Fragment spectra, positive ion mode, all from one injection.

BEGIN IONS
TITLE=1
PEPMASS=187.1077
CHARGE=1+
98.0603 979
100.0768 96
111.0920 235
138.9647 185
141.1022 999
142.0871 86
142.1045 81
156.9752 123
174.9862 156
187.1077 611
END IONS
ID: The ion is C8H15N2O3+. RT 16 s.
Annotated peaks: m/z 187.1077 precursor | m/z 142.0871 C7H12NO2+ loss of CH3NO | m/z 141.1022 C7H13N2O+ loss of CH2O2 | m/z 111.0920 C6H11N2+ loss of C2H4O3 | m/z 100.0768 C5H10NO+ loss of C3H5NO2 | m/z 98.0603 C5H8NO+ loss of C3H7NO2

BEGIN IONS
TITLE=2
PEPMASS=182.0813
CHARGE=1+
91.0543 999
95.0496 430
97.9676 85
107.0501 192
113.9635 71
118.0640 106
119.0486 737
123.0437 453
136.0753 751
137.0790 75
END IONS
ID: Tyrosine, C9H11NO3, [M+H]+, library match (level 2). SMILES c1cc(CC(N)C(=O)O)ccc1O. (Organic acids and derivatives / Carboxylic acids and derivatives). RT 22 s.
Annotated peaks: m/z 136.0753 C8H10NO+ tyrosine immonium | m/z 119.0486 C8H7O+ loss of CH5NO2 | m/z 118.0640 C8H8N+ loss of CH2O2 + H2O | m/z 107.0501 C7H7O+ hydroxybenzyl | m/z 95.0496 C6H7O+ (*c1ccc(O)cc1) | m/z 91.0543 C7H7+ benzyl/tropylium

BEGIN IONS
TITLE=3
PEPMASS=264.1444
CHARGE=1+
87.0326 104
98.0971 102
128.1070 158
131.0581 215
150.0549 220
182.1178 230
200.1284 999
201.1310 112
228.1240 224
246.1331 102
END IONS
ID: Ion C11H22NO6+, likely [M+H]+ of C11H21NO6; structure open. Class: Carboxylic acids and derivatives. RT 27 s.
Ranked candidates for C11H21NO6 [M+H]+: CC(C)CC(NCC(=O)C(O)C(O)CO)C(=O)O 12% | CC(C)CC(NCC1(O)OCC(O)C1O)C(=O)O (in silico) 11% | something else 77%
Annotated peaks: m/z 246.1331 C11H20NO5+ loss of H2O | m/z 228.1240 C11H18NO4+ loss of 2 H2O | m/z 200.1284 C10H18NO3+ loss of CH2O2 + H2O | m/z 182.1178 C10H16NO2+ loss of CH6O4 | m/z 150.0549 C8H8NO2+ loss of C3H14O4 | m/z 128.1070 C7H14NO+ loss of C4H8O5 | m/z 98.0971 C6H12N+ loss of C5H10O6

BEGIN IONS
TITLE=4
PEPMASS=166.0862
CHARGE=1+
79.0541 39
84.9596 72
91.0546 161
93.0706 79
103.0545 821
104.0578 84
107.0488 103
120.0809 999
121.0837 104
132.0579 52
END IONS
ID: Phenylalanine, C9H11NO2, [M+H]+, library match (level 2). SMILES NC(Cc1ccccc1)C(=O)O. (Organic acids and derivatives / Carboxylic acids and derivatives). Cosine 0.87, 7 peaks. RT 33 s.
Annotated peaks: m/z 120.0809 C8H10N+ phenylalanine immonium | m/z 107.0488 C7H7O+ loss of C2H5NO | m/z 103.0545 C8H7+ loss of CH5NO2 | m/z 93.0706 C7H9+ (*Cc1ccccc1) | m/z 91.0546 C7H7+ benzyl/tropylium | m/z 79.0541 C6H7+ (*c1ccccc1)

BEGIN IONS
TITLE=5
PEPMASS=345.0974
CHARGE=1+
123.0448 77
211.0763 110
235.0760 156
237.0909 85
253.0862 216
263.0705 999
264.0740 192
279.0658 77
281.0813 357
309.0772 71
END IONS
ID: Ion C18H17O7+, likely [M+H]+ of C18H16O7; structure open. RT 182 s.
Annotated peaks: m/z 309.0772 C18H13O5+ loss of 2 H2O | m/z 281.0813 C17H13O4+ loss of CH2O2 + H2O | m/z 279.0658 C17H11O4+ loss of CH6O3 | m/z 263.0705 C17H11O3+ loss of CH6O4 | m/z 253.0862 C16H13O3+ loss of C2H4O4 | m/z 237.0909 C16H13O2+ loss of C2H4O5 | m/z 235.0760 C16H11O2+ loss of C2H6O5 | m/z 211.0763 C14H11O2+ loss of C4H6O5

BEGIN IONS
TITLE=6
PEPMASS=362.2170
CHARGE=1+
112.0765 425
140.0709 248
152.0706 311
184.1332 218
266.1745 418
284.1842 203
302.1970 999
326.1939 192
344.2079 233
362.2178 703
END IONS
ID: Ion C17H32NO7+, likely [M+H]+ of C17H31NO7; structure open. RT 184 s.
Annotated peaks: m/z 362.2178 precursor | m/z 344.2079 C17H30NO6+ loss of H2O | m/z 302.1970 C15H28NO5+ loss of C2H4O2 | m/z 284.1842 C15H26NO4+ loss of C2H6O3 | m/z 266.1745 C15H24NO3+ loss of C2H8O4 | m/z 184.1332 C10H18NO2+ loss of C7H14O5 | m/z 152.0706 C8H10NO2+ | m/z 140.0709 C7H10NO2+ | m/z 112.0765 C6H10NO+

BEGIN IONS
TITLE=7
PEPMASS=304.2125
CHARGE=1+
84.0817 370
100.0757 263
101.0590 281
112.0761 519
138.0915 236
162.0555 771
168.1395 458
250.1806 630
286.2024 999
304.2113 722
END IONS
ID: Ion C15H30NO5+, likely [M+H]+ of C15H29NO5; structure open. Class: Fatty Acyls. RT 186 s.
Ranked candidates for C15H29NO5 [M+H]+: O=C(O)CCCCCCCC(O)CNCCCCC(=O)O (in silico) 11% | something else 89%
Annotated peaks: m/z 304.2113 precursor | m/z 286.2024 C15H28NO4+ loss of H2O | m/z 250.1806 C15H24NO2+ loss of 3 H2O | m/z 168.1395 C10H18NO+ loss of C5H12O4 | m/z 138.0915 C8H12NO+ loss of C7H18O4 | m/z 112.0761 C6H10NO+ loss of C9H20O4 | m/z 101.0590 C5H9O2+ | m/z 100.0757 C5H10NO+ | m/z 84.0817 C5H10N+

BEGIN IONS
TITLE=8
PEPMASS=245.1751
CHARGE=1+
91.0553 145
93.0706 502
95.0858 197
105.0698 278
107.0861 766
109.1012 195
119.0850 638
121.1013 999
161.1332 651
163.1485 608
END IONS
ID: Ion C13H25O4+, likely [M+H]+ of C13H24O4; structure open. Class: Prenol lipids. RT 201 s.
Annotated peaks: m/z 163.1485 C12H19+ loss of CH6O4 | m/z 161.1332 C12H17+ loss of CH8O4 | m/z 121.1013 C9H13+ loss of C4H12O4 | m/z 119.0850 C9H11+ loss of C4H14O4 | m/z 109.1012 C8H13+ loss of C5H12O4 | m/z 107.0861 C8H11+ loss of C5H14O4 | m/z 105.0698 C8H9+ loss of C5H16O4 | m/z 95.0858 C7H11+ loss of C6H14O4 | m/z 93.0706 C7H9+ loss of C6H16O4 | m/z 91.0553 C7H7+ loss of C6H18O4

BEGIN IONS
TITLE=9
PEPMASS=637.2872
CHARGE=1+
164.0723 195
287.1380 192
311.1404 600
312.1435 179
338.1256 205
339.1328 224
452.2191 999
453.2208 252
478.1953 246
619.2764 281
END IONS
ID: Ion C33H41N4O9+, likely [M+H]+ of C33H40N4O9; structure open. RT 211 s.
Ranked candidates for C33H40N4O9 [M+H]+: CC1=C(CCC(=O)O)C(=Cc2[nH]c(CC3NC(=O)C(C(O)CO)=C3C)c(C)c2CCC(=O)O)N=C1C=C1NC(=O)C(C)=C1CCO (in silico) 6% | Cc1c(C=O)[nH]c(Cc2[nH]c3c(c2C)C(=O)C(C(=O)O)C3c2[nH]c(CC3NC(=O)C(CO)C3C)c(C)c2CCC(=O)O)c1CCO (in silico) 4% | something else 90%
Annotated peaks: m/z 619.2764 C33H39N4O8+ loss of H2O | m/z 338.1256 C16H20NO7+ | m/z 311.1404 C18H19N2O3+ | m/z 164.0723 C9H10NO2+

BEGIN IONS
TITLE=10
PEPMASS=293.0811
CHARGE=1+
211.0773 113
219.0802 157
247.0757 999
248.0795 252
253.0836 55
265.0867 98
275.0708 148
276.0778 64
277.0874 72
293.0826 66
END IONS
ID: The ion is C18H13O4+. RT 212 s.
Ranked candidates for C18H12O4 [M+H]+: 2,3-bis(4-hydroxyphenyl)cyclohexa-2,5-diene-1,4-dione, O=C1C=CC(=O)C(c2ccc(O)cc2)=C1c1ccc(O)cc1 6% | 4,5,9-trihydroxy-2-methylbenzo[b]fluoren-10-one, Cc1cc(O)c2c(c1)C=C1C(=O)c3c(O)cccc3C(O)=C12 4% | something else 90%
Annotated peaks: m/z 293.0826 precursor | m/z 275.0708 C18H11O3+ loss of H2O | m/z 265.0867 C17H13O3+ loss of CO | m/z 247.0757 C17H11O2+ loss of CH2O2 | m/z 219.0802 C16H11O+ loss of C2H2O3 | m/z 211.0773 C14H11O2+ loss of C4H2O2

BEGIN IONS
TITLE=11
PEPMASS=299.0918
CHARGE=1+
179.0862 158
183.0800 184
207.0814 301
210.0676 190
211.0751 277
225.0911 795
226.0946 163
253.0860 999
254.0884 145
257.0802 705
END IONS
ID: The ion is C17H15O5+. RT 214 s.
Annotated peaks: m/z 257.0802 C15H13O4+ loss of C2H2O | m/z 253.0860 C16H13O3+ loss of CH2O2 | m/z 225.0911 C15H13O2+ loss of C2H2O3 | m/z 211.0751 C14H11O2+ loss of C3H4O3 | m/z 207.0814 C15H11O+ loss of C2H4O4 | m/z 183.0800 C13H11O+ loss of C4H4O4 | m/z 179.0862 C14H11+ loss of C3H4O5

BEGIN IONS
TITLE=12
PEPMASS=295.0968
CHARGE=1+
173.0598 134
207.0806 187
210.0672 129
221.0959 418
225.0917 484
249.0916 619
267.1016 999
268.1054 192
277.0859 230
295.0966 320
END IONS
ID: The ion is C18H15O4+. RT 224 s.
Annotated peaks: m/z 295.0966 precursor | m/z 277.0859 C18H13O3+ loss of H2O | m/z 267.1016 C17H15O3+ loss of CO | m/z 249.0916 C17H13O2+ loss of CH2O2 | m/z 225.0917 C15H13O2+ loss of C3H2O2 | m/z 221.0959 C16H13O+ loss of C2H2O3 | m/z 207.0806 C15H11O+ loss of C3H4O3 | m/z 173.0598 C11H9O2+ loss of C7H6O2

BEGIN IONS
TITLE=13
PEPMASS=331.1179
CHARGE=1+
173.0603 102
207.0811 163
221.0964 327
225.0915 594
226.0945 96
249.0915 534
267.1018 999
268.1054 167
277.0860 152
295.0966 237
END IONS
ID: Ion C18H19O6+, likely [M+H]+ of C18H18O6; structure open. RT 224 s.
Annotated peaks: m/z 295.0966 C18H15O4+ loss of 2 H2O | m/z 277.0860 C18H13O3+ loss of 3 H2O | m/z 267.1018 C17H15O3+ loss of CH2O2 + H2O | m/z 249.0915 C17H13O2+ loss of CH6O4 | m/z 225.0915 C15H13O2+ loss of C3H6O4 | m/z 221.0964 C16H13O+ loss of C2H6O5 | m/z 207.0811 C15H11O+ loss of C3H8O5 | m/z 173.0603 C11H9O2+ loss of C7H10O4

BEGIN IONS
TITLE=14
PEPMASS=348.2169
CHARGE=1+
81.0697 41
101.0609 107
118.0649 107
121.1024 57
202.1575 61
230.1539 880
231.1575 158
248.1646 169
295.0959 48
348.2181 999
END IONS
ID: The ion is C20H30NO4+. RT 230 s.
Annotated peaks: m/z 348.2181 precursor | m/z 248.1646 C15H22NO2+ loss of C5H8O2 | m/z 230.1539 C15H20NO+ loss of C5H10O3 | m/z 121.1024 C9H13+ | m/z 118.0649 C8H8N+ | m/z 101.0609 C5H9O2+ | m/z 81.0697 C6H9+

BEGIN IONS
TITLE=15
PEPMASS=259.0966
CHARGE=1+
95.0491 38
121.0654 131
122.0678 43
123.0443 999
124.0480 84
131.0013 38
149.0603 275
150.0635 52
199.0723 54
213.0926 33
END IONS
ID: Ion C15H15O4+, likely [M+H]+ of C15H14O4; structure open. RT 240 s.
Ranked candidates for C15H14O4 [M+H]+: Demethylvestitol, Oc1ccc(C2COc3cc(O)ccc3C2)c(O)c1 35% | 3'-Hydroxyequol, Oc1ccc2c(c1)OCC(c1ccc(O)c(O)c1)C2 3% | something else 62%
Annotated peaks: m/z 149.0603 C9H9O2+ loss of C6H6O2 | m/z 121.0654 C8H9O+ loss of C7H6O3

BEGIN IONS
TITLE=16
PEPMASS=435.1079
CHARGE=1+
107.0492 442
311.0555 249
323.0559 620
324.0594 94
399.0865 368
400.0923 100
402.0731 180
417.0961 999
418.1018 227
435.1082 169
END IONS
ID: Ion C24H19O8+, likely [M+H]+ of C24H18O8; structure open. RT 243 s.
Annotated peaks: m/z 435.1082 precursor | m/z 417.0961 C24H17O7+ loss of H2O | m/z 399.0865 C24H15O6+ loss of 2 H2O | m/z 323.0559 C18H11O6+ loss of C6H8O2 | m/z 311.0555 C17H11O6+ loss of C7H8O2 | m/z 107.0492 C7H7O+

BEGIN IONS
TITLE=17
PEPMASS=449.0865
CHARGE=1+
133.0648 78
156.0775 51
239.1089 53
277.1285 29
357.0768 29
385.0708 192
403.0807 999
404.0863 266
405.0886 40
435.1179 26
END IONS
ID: Ion C24H17O9+, likely [M+H]+ of C24H16O9; structure open. RT 245 s.
Ranked candidates for C24H16O9 [M+H]+: CC(C(=O)O)c1c(O)cc2c(c1C(=O)O)C1(OC(=O)c3ccccc31)c1ccc(O)cc1O2 4% | 11-O-Demethyl-6-deoxypradinone I, Cc1cc2c(c(O)c1C(=O)O)-c1c(cc3c(c1O)C(=O)c1cc(O)cc(O)c1C3=O)CC2O 4% | CC(C(=O)O)c1ccc2c(c1C(=O)O)C(=O)OC21c2ccc(O)cc2Oc2cc(O)ccc21 4% | something else 88%
Annotated peaks: m/z 403.0807 C23H15O7+ loss of CH2O2 | m/z 385.0708 C23H13O6+ loss of CH2O2 + H2O | m/z 133.0648 C9H9O+

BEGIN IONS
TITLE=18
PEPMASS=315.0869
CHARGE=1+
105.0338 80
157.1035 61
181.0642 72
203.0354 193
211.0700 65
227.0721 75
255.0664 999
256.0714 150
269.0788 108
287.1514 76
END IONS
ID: The ion is C17H15O6+. RT 250 s.
Annotated peaks: m/z 255.0664 C15H11O4+ loss of C2H4O2 | m/z 227.0721 C14H11O3+ loss of C3H4O3 | m/z 203.0354 C11H7O4+ loss of C6H8O2 | m/z 181.0642 C13H9O+ loss of C4H6O5 | m/z 105.0338 C7H5O+

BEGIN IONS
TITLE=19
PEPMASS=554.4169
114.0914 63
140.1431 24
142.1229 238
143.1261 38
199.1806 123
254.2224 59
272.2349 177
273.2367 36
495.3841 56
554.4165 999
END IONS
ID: No confident match or formula. RT 256 s.

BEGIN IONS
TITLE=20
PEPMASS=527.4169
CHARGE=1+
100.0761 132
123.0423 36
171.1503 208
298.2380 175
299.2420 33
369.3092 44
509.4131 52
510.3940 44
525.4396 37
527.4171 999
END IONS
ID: Ion C28H55N4O5+, likely [M+H]+ of C28H54N4O5; structure open. RT 260 s.
Annotated peaks: m/z 527.4171 precursor | m/z 510.3940 C28H52N3O5+ loss of NH3 | m/z 369.3092 C21H41N2O3+ loss of C7H14N2O2 | m/z 298.2380 C17H32NO3+ | m/z 171.1503 C9H19N2O+ | m/z 100.0761 C5H10NO+

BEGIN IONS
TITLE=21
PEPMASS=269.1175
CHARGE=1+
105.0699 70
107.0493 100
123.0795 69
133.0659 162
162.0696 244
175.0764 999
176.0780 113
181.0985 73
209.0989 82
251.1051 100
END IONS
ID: The ion is C17H17O3+. RT 261 s.
Ranked candidates for C17H18O4 [M+H-H2O]+: Diphenolic acid, CC(CCC(=O)O)(c1ccc(O)cc1)c1ccc(O)cc1 30% | something else 70%
Annotated peaks: m/z 251.1051 C17H15O2+ loss of H2O | m/z 209.0989 C15H13O+ loss of C2H4O2 | m/z 175.0764 C11H11O2+ loss of C6H6O | m/z 133.0659 C9H9O+ loss of C8H8O2 | m/z 123.0795 C8H11O+ loss of C9H6O2 | m/z 107.0493 C7H7O+ loss of C10H10O2 | m/z 105.0699 C8H9+ loss of C9H8O3

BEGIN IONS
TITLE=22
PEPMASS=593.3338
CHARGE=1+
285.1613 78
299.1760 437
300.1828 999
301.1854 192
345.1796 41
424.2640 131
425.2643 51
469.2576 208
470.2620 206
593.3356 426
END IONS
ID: Ion C33H45N4O6+, likely [M+H]+ of C33H44N4O6; structure open. Class: Tetrapyrroles and derivatives. RT 261 s.
Ranked candidates for C33H44N4O6 [M+H]+: Urobilinogen, CCC1=C(C)C(Cc2[nH]c(Cc3[nH]c(CC4NC(=O)C(C)=C4CC)c(C)c3CCC(=O)O)c(CCC(=O)O)c2C)NC1=O 49% | CCC=C(C)C(Cc1[nH]c(C=C2N=C(CC3NC(=O)C(C)=C3CC)C(C)=C2CCC(=O)O)c(CCC(=O)O)c1C)NC=O 4% | something else 47%
Annotated peaks: m/z 593.3356 precursor | m/z 470.2620 C26H36N3O5+ loss of C7H9NO | m/z 469.2576 C28H37O6+ loss of C5H8N4 | m/z 300.1828 C15H26NO5+ | m/z 299.1760 C18H23N2O2+ | m/z 285.1613 C17H21N2O2+

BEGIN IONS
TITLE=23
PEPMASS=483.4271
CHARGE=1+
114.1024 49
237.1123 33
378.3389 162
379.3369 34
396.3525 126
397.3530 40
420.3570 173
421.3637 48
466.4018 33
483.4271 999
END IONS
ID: Level 4: C27H54N4O3 | [M+H]+. RT 292 s.
Annotated peaks: m/z 483.4271 precursor | m/z 466.4018 C27H52N3O3+ loss of NH3 | m/z 420.3570 C25H46N3O2+ loss of C2H9NO | m/z 379.3369 C23H43N2O2+ loss of C4H12N2O | m/z 378.3389 C24H44NO2+ loss of C3H11N3O | m/z 114.1024 C5H12N3+

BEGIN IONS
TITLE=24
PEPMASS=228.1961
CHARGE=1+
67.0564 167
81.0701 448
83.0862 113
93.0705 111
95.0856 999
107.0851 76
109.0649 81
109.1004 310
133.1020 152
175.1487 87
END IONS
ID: The ion is C13H26NO2+. RT 297 s.
Annotated peaks: m/z 175.1487 C13H19+ loss of 2 H2O + NH3 | m/z 133.1020 C10H13+ loss of C3H13NO2 | m/z 109.1004 C8H13+ loss of C5H13NO2 | m/z 109.0649 C7H9O+ loss of C6H17NO | m/z 107.0851 C8H11+ loss of C5H15NO2 | m/z 95.0856 C7H11+ loss of C6H15NO2 | m/z 93.0705 C7H9+ loss of C6H17NO2 | m/z 83.0862 C6H11+ loss of C7H15NO2 | m/z 81.0701 C6H9+ loss of C7H17NO2

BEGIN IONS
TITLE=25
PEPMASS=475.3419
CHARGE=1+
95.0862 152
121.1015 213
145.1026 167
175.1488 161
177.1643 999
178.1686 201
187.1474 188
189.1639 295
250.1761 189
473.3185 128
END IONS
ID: Ion C29H47O5+, likely [M+H]+ of C29H46O5; structure open. RT 299 s.
Annotated peaks: m/z 189.1639 C14H21+ | m/z 187.1474 C14H19+ | m/z 177.1643 C13H21+ | m/z 175.1488 C13H19+ | m/z 145.1026 C11H13+ | m/z 121.1015 C9H13+ | m/z 95.0862 C7H11+

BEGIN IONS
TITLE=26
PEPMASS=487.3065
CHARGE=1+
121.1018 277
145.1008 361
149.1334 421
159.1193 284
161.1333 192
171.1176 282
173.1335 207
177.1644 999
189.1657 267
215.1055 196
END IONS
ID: The ion is C29H43O6+. RT 330 s.
Annotated peaks: m/z 215.1055 C14H15O2+ | m/z 189.1657 C14H21+ | m/z 177.1644 C13H21+ | m/z 173.1335 C13H17+ | m/z 171.1176 C13H15+ | m/z 161.1333 C12H17+ | m/z 149.1334 C11H17+ | m/z 145.1008 C11H13+ | m/z 121.1018 C9H13+

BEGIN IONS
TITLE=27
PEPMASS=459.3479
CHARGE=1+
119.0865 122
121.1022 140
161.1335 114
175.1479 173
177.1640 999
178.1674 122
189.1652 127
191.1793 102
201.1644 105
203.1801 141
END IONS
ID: Ion C29H47O4+, likely [M+H]+ of C29H46O4; structure open. Class: Prenol lipids. RT 335 s.
Annotated peaks: m/z 203.1801 C15H23+ | m/z 201.1644 C15H21+ | m/z 191.1793 C14H23+ | m/z 189.1652 C14H21+ | m/z 177.1640 C13H21+ | m/z 175.1479 C13H19+ | m/z 161.1335 C12H17+ | m/z 121.1022 C9H13+ | m/z 119.0865 C9H11+

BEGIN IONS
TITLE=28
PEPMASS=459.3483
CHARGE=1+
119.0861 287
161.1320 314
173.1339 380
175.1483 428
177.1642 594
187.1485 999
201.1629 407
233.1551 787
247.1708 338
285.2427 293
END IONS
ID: Ion C29H47O4+, likely [M+H]+ of C29H46O4; structure open. Class: Prenol lipids. RT 358 s.
Annotated peaks: m/z 285.2427 C17H33O3+ loss of C12H14O | m/z 247.1708 C16H23O2+ | m/z 233.1551 C15H21O2+ | m/z 201.1629 C15H21+ | m/z 187.1485 C14H19+ | m/z 177.1642 C13H21+ | m/z 175.1483 C13H19+ | m/z 173.1339 C13H17+ | m/z 161.1320 C12H17+ | m/z 119.0861 C9H11+

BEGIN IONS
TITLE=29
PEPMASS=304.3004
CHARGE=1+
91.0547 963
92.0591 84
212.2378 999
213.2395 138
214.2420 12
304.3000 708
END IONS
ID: Benzododecinium, CCCCCCCCCCCC[N+](C)(C)Cc1ccccc1 or a close isomer (C21H38N, [M]+). Class: Benzene and substituted derivatives. RT 376 s.
Ranked candidates for C21H38N [M]+: Benzododecinium, CCCCCCCCCCCC[N+](C)(C)Cc1ccccc1 97% | something else 3%
Annotated peaks: m/z 304.3000 precursor | m/z 212.2378 C14H30N+ loss of C7H8 | m/z 91.0547 C7H7+

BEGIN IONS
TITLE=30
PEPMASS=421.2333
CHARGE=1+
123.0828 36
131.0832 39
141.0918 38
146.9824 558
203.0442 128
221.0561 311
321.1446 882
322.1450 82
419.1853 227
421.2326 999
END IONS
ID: Ion C18H39NaO7P+, likely [M+Na]+ of C18H39O7P; structure open. Class: Organic phosphoric acids and derivatives. RT 397 s.
Ranked candidates for C18H39O7P [M+Na]+: Tri(butoxyethyl)phosphate, CCCCOCCOP(=O)(OCCOCCCC)OCCOCCCC 17% | something else 83%
Annotated peaks: m/z 421.2326 precursor | m/z 321.1446 C12H27NaO6P+ loss of C6H12O | m/z 203.0442 C6H13NaO4P+ | m/z 146.9824 C2H5NaO4P+ | m/z 141.0918 C8H13O2+

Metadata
Sample origin: Ceratotherium simum simum
Instrument: maXis
Study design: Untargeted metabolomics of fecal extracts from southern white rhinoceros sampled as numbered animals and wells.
Material: feces
Extract: methanol
Method: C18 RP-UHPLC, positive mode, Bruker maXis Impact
Project: SD Zoo - TheWilds - Maxis
